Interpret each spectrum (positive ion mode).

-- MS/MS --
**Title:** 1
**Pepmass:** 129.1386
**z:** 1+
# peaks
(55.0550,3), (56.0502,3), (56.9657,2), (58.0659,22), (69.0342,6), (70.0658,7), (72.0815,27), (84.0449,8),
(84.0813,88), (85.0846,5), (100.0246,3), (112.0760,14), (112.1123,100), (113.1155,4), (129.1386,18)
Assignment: The ion is C7H17N2+. Likely class: Organonitrogen compounds. Collision energy 27.5.
Chance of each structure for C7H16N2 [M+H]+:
3-pyrrolidin-1-ylpropan-1-amine, NCCCN1CCCC1 (0.38)
not listed (0.62)
Peak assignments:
58.0659 C3H8N+ (C4H9N lost)
70.0658 C4H8N+ (C3H9N lost)
72.0815 C4H10N+ (C3H7N lost)
84.0813 C5H10N+ (C2H7N lost)
112.1123 C7H14N+ (NH3 lost)
129.1386 C7H17N2+ (precursor)

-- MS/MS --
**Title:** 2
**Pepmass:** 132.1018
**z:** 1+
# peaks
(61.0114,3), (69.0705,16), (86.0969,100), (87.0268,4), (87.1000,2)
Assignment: C6H14NO2+; most likely C6H13NO2 as [M+H]+. No structure assigned. Likely class: Carboxylic acids and derivatives. Collision energy 27.5.
Chance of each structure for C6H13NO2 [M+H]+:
Isoleucine, CCC(C)C(N)C(=O)O (0.30)
Leucine, CC(C)CC(N)C(=O)O (0.08)
Norleucine, CCCCC(N)C(=O)O (0.05)
not listed (0.57)
Peak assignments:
69.0705 C5H9+ (CH5NO2 lost)
86.0969 C5H12N+ (CH2O2 lost)

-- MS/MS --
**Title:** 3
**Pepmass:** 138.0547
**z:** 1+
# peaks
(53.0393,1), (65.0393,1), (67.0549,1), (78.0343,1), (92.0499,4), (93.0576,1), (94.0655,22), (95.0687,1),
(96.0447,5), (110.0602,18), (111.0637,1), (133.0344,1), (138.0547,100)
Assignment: The ion is C7H8NO2+. Likely class: Pyridines and derivatives. Collision energy 27.5.
Peak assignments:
65.0393 C5H5+ (C2H3NO2 lost)
67.0549 C5H7+ (C2HNO2 lost)
92.0499 C6H6N+ (CH2O2 lost)
94.0655 C6H8N+ (CO2 lost)
96.0447 C5H6NO+ (C2H2O lost)
110.0602 C6H8NO+ (CO lost)
138.0547 C7H8NO2+ (precursor)

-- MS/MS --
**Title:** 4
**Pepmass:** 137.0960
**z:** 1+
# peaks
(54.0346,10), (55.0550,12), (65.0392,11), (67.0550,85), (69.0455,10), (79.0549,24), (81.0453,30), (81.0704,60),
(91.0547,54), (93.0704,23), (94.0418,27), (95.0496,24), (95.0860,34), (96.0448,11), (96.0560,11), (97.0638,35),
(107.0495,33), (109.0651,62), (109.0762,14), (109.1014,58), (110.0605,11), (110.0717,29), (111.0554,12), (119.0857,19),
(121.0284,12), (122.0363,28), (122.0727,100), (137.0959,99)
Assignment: C9H13O+; most likely C9H12O as [M+H]+. No structure assigned. Collision energy 27.5.
Chance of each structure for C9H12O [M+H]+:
Mesitol, Cc1cc(C)c(O)c(C)c1 (0.40)
2,4,4-trimethylcyclohexa-2,5-dien-1-one, CC1=CC(C)(C)C=CC1=O (0.20)
2,3,6-Trimethylphenol, Cc1ccc(C)c(O)c1C (0.06)
3,4,5-trimethylphenol, Cc1cc(O)cc(C)c1C (0.05)
2,3,5-trimethylphenol, Cc1cc(C)c(C)c(O)c1 (0.04)
not listed (0.25)
Peak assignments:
55.0550 C4H7+ (C5H6O lost)
65.0392 C5H5+ (C4H8O lost)
67.0550 C5H7+ (C4H6O lost)
79.0549 C6H7+ (C3H6O lost)
81.0704 C6H9+ (C3H4O lost)
91.0547 C7H7+ (C2H6O lost)
93.0704 C7H9+ (C2H4O lost)
94.0418 C6H6O+•
95.0496 C6H7O+ (C3H6 lost)
95.0860 C7H11+ (C2H2O lost)
107.0495 C7H7O+ (C2H6 lost)
109.0651 C7H9O+ (C2H4 lost)
109.1014 C8H13+ (CO lost)
119.0857 C9H11+ (H2O lost)
122.0727 C8H10O+•
137.0959 C9H13O+ (precursor)

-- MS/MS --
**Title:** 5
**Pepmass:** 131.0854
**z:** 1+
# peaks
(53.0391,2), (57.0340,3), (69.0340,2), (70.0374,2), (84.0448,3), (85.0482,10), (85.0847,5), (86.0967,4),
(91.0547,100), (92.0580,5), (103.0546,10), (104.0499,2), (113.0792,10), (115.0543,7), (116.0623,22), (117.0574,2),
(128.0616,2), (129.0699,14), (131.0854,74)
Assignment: The ion is C10H11+. Likely class: Benzene and substituted derivatives. Collision energy 27.5.
Peak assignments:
91.0547 C7H7+ (C3H4 lost)
103.0546 C8H7+ (C2H4 lost)
115.0543 C9H7+ (CH4 lost)
116.0623 C9H8+•
131.0854 C10H11+ (precursor)

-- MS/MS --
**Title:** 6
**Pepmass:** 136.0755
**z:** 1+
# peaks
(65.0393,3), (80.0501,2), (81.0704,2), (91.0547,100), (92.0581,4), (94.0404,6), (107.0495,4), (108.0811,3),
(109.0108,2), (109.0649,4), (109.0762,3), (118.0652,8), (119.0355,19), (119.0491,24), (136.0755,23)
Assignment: The ion is C8H10NO+. Likely class: Benzene and substituted derivatives. Collision energy 27.5.
Peak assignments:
91.0547 C7H7+ (CH3NO lost)
118.0652 C8H8N+ (H2O lost)
119.0491 C8H7O+ (NH3 lost)
136.0755 C8H10NO+ (precursor)

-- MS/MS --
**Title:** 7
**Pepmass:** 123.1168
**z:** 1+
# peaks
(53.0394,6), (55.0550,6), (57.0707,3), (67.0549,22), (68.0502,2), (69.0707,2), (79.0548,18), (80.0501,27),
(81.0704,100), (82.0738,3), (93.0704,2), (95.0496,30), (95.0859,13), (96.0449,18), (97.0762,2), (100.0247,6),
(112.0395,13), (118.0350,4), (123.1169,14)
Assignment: The ion is C9H15+. Collision energy 27.5.
Peak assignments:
53.0394 C4H5+ (C5H10 lost)
55.0550 C4H7+ (C5H8 lost)
67.0549 C5H7+ (C4H8 lost)
79.0548 C6H7+ (C3H8 lost)
81.0704 C6H9+ (C3H6 lost)
95.0859 C7H11+ (C2H4 lost)
123.1169 C9H15+ (precursor)

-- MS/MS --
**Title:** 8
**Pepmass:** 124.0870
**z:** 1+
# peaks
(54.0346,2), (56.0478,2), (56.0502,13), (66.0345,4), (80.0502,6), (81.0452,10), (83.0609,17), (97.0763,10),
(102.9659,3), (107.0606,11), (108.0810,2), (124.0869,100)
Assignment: The ion is C6H10N3+. Collision energy 27.5.
Peak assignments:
54.0346 C3H4N+ (C3H6N2 lost)
56.0502 C3H6N+ (C3H4N2 lost)
66.0345 C4H4N+ (C2H6N2 lost)
80.0502 C5H6N+ (CH4N2 lost)
81.0452 C4H5N2+ (C2H5N lost)
83.0609 C4H7N2+ (C2H3N lost)
97.0763 C5H9N2+ (HCN lost)
107.0606 C6H7N2+ (NH3 lost)
124.0869 C6H10N3+ (precursor)

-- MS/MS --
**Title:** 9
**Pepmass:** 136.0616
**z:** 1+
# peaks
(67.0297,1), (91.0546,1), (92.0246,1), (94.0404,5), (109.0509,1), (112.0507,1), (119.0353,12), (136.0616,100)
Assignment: The ion is C5H6N5+. Likely class: Imidazopyrimidines. Collision energy 27.5.
Peak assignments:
67.0297 C3H3N2+ (C2H3N3 lost)
92.0246 C4H2N3+ (CH4N2 lost)
94.0404 C4H4N3+ (CH2N2 lost)
109.0509 C4H5N4+ (HCN lost)
119.0353 C5H3N4+ (NH3 lost)
136.0616 C5H6N5+ (precursor)

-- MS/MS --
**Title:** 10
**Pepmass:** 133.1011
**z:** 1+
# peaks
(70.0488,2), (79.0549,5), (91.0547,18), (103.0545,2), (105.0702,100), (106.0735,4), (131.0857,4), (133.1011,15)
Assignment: The ion is C10H13+. Collision energy 27.5.
Peak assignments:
79.0549 C6H7+ (C4H6 lost)
91.0547 C7H7+ (C3H6 lost)
105.0702 C8H9+ (C2H4 lost)
133.1011 C10H13+ (precursor)

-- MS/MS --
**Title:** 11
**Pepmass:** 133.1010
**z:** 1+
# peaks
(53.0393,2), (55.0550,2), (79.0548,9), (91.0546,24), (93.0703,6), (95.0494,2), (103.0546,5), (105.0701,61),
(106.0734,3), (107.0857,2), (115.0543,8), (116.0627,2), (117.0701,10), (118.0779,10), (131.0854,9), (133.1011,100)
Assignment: The ion is C10H13+. Likely class: Benzene and substituted derivatives. Collision energy 27.5.
Peak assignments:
79.0548 C6H7+ (C4H6 lost)
91.0546 C7H7+ (C3H6 lost)
93.0703 C7H9+ (C3H4 lost)
103.0546 C8H7+ (C2H6 lost)
105.0701 C8H9+ (C2H4 lost)
117.0701 C9H9+ (CH4 lost)
118.0779 C9H10+•
133.1011 C10H13+ (precursor)

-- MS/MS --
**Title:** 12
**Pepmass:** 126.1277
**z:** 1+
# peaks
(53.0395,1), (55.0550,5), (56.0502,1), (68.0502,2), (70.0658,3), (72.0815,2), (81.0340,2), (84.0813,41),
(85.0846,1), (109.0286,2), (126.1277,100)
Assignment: The ion is C8H16N+. Collision energy 27.5.
Chance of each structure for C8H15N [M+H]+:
N-but-1-enylbutan-1-imine, CCC=CN=CCCC (0.13)
N-(2-methylprop-1-enyl)butan-1-imine, CCCC=NC=C(C)C (0.05)
not listed (0.82)
Peak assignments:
55.0550 C4H7+ (C4H9N lost)
70.0658 C4H8N+ (C4H8 lost)
84.0813 C5H10N+ (C3H6 lost)
126.1277 C8H16N+ (precursor)

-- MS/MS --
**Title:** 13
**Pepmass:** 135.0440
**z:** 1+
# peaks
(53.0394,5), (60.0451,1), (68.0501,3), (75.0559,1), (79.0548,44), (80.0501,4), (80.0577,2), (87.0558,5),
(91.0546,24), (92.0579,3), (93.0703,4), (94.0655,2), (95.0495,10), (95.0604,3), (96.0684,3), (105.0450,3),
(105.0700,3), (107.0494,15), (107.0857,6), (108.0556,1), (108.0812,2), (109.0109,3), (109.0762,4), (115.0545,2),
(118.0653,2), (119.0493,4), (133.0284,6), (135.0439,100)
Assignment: The ion is C8H7O2+. Collision energy 27.5.
Peak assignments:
53.0394 C4H5+ (C4H2O2 lost)
79.0548 C6H7+ (C2O2 lost)
91.0546 C7H7+ (CO2 lost)
107.0494 C7H7O+ (CO lost)
135.0439 C8H7O2+ (precursor)

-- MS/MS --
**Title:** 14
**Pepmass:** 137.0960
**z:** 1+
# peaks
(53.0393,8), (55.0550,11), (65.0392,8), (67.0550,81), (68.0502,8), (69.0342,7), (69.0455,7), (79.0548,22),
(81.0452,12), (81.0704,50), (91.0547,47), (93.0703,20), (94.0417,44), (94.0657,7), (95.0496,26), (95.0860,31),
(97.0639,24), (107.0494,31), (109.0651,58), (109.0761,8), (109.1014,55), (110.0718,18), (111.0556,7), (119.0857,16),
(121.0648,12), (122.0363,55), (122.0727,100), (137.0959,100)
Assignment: C9H13O+; most likely C9H12O as [M+H]+. No structure assigned. Collision energy 27.5.
Chance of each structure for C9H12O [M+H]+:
Mesitol, Cc1cc(C)c(O)c(C)c1 (0.40)
2,4,4-trimethylcyclohexa-2,5-dien-1-one, CC1=CC(C)(C)C=CC1=O (0.20)
2,3,6-Trimethylphenol, Cc1ccc(C)c(O)c1C (0.06)
3,4,5-trimethylphenol, Cc1cc(O)cc(C)c1C (0.05)
2,3,5-trimethylphenol, Cc1cc(C)c(C)c(O)c1 (0.04)
not listed (0.25)
Peak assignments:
53.0393 C4H5+ (C5H8O lost)
55.0550 C4H7+ (C5H6O lost)
65.0392 C5H5+ (C4H8O lost)
67.0550 C5H7+ (C4H6O lost)
69.0342 C4H5O+ (C5H8 lost)
79.0548 C6H7+ (C3H6O lost)
81.0704 C6H9+ (C3H4O lost)
91.0547 C7H7+ (C2H6O lost)
93.0703 C7H9+ (C2H4O lost)
94.0417 C6H6O+•
95.0496 C6H7O+ (C3H6 lost)
95.0860 C7H11+ (C2H2O lost)
107.0494 C7H7O+ (C2H6 lost)
109.0651 C7H9O+ (C2H4 lost)
109.1014 C8H13+ (CO lost)
119.0857 C9H11+ (H2O lost)
121.0648 C8H9O+ (CH4 lost)
122.0727 C8H10O+•
137.0959 C9H13O+ (precursor)

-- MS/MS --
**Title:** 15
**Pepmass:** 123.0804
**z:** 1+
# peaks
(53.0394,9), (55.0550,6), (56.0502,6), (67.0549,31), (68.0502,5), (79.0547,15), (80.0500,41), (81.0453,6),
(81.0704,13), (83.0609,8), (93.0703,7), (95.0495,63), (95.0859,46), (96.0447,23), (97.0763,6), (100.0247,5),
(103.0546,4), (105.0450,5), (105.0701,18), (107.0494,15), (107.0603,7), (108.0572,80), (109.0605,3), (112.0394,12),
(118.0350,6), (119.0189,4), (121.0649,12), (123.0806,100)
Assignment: C8H11O+; most likely C8H10O as [M+H]+. No structure assigned. Collision energy 27.5.
Peak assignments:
53.0394 C4H5+ (C4H6O lost)
55.0550 C4H7+ (C4H4O lost)
67.0549 C5H7+ (C3H4O lost)
79.0547 C6H7+ (C2H4O lost)
81.0704 C6H9+ (C2H2O lost)
93.0703 C7H9+ (CH2O lost)
95.0495 C6H7O+ (C2H4 lost)
95.0859 C7H11+ (CO lost)
105.0701 C8H9+ (H2O lost)
107.0494 C7H7O+ (CH4 lost)
108.0572 C7H8O+•
123.0806 C8H11O+ (precursor)

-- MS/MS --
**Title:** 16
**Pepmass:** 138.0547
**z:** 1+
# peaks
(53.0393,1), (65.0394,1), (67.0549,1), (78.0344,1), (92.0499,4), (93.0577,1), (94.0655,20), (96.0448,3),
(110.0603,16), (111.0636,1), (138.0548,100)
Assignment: The ion is C7H8NO2+. Likely class: Pyridines and derivatives. Collision energy 27.5.
Peak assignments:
65.0394 C5H5+ (C2H3NO2 lost)
67.0549 C5H7+ (C2HNO2 lost)
92.0499 C6H6N+ (CH2O2 lost)
94.0655 C6H8N+ (CO2 lost)
96.0448 C5H6NO+ (C2H2O lost)
110.0603 C6H8NO+ (CO lost)
138.0548 C7H8NO2+ (precursor)

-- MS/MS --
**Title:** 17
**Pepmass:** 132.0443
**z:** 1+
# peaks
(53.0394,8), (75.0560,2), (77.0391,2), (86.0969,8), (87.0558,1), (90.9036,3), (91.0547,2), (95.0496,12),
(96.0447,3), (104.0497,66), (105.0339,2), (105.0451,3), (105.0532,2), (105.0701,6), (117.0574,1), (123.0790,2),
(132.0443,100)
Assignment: The ion is C8H6NO+. Collision energy 27.5.
Peak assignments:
104.0497 C7H6N+ (CO lost)
132.0443 C8H6NO+ (precursor)

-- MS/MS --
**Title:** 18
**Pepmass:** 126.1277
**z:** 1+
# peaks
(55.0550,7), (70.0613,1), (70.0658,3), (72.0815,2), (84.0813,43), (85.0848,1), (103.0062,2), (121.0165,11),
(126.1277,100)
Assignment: The ion is C8H16N+. Likely class: Organonitrogen compounds. Collision energy 27.5.
Chance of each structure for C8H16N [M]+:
dimethyl-bis(prop-2-enyl)azanium, C=CC[N+](C)(C)CC=C (0.40)
not listed (0.60)
Peak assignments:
55.0550 C4H7+ (C4H9N lost)
70.0658 C4H8N+ (C4H8 lost)
72.0815 C4H10N+ (C4H6 lost)
84.0813 C5H10N+ (C3H6 lost)
126.1277 C8H16N+ (precursor)

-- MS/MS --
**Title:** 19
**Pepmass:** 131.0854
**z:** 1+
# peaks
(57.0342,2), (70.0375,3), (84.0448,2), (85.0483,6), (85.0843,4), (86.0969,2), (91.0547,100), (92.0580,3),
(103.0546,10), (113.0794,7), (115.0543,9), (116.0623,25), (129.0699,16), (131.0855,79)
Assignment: The ion is C10H11+. Likely class: Benzene and substituted derivatives. Collision energy 27.5.
Peak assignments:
91.0547 C7H7+ (C3H4 lost)
103.0546 C8H7+ (C2H4 lost)
115.0543 C9H7+ (CH4 lost)
116.0623 C9H8+•
131.0855 C10H11+ (precursor)

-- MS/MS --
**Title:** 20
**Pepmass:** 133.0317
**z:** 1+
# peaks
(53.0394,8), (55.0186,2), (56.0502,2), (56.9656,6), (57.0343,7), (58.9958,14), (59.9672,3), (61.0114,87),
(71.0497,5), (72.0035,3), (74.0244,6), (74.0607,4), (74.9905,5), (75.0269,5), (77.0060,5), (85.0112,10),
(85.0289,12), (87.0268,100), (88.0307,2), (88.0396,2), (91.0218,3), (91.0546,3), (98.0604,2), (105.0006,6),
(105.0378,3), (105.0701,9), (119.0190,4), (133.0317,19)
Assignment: C5H9O2S+; most likely C5H8O2S as [M+H]+. No structure assigned. Collision energy 27.5.
Chance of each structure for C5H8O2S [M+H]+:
3-methylsulfanyloxolan-2-one, CSC1CCOC1=O (0.42)
not listed (0.58)
Peak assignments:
53.0394 C4H5+ (CH4O2S lost)
57.0343 C3H5O+ (C2H4OS lost)
58.9958 C2H3S+ (C3H6O2 lost)
61.0114 C2H5S+ (C3H4O2 lost)
71.0497 C4H7O+ (CH2OS lost)
74.9905 C2H3OS+ (C3H6O lost)
75.0269 C3H7S+ (C2H2O2 lost)
77.0060 C2H5OS+ (C3H4O lost)
85.0112 C4H5S+ (CH4O2 lost)
85.0289 C4H5O2+ (CH4S lost)
87.0268 C4H7S+ (CH2O2 lost)
105.0006 C3H5O2S+ (C2H4 lost)
133.0317 C5H9O2S+ (precursor)

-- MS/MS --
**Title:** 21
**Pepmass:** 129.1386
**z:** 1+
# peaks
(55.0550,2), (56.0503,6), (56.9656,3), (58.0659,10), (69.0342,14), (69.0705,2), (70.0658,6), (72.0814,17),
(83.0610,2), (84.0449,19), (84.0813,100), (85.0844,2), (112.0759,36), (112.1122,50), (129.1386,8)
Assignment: The ion is C7H17N2+. Likely class: Organonitrogen compounds. Collision energy 27.5.
Chance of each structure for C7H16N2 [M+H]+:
3-pyrrolidin-1-ylpropan-1-amine, NCCCN1CCCC1 (0.38)
not listed (0.62)
Peak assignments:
56.0503 C3H6N+ (C4H11N lost)
58.0659 C3H8N+ (C4H9N lost)
70.0658 C4H8N+ (C3H9N lost)
72.0814 C4H10N+ (C3H7N lost)
84.0813 C5H10N+ (C2H7N lost)
112.1122 C7H14N+ (NH3 lost)
129.1386 C7H17N2+ (precursor)

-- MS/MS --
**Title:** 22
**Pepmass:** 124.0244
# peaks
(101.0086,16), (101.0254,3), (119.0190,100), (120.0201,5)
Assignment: No annotation. Collision energy 27.5.

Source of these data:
Source given for the study: Polygonatum cyrtonema
Acquired on: Q Exactive
Project: Reference metabolome of Polygonatum cyrtonema, several tissues, redundant spectra removed
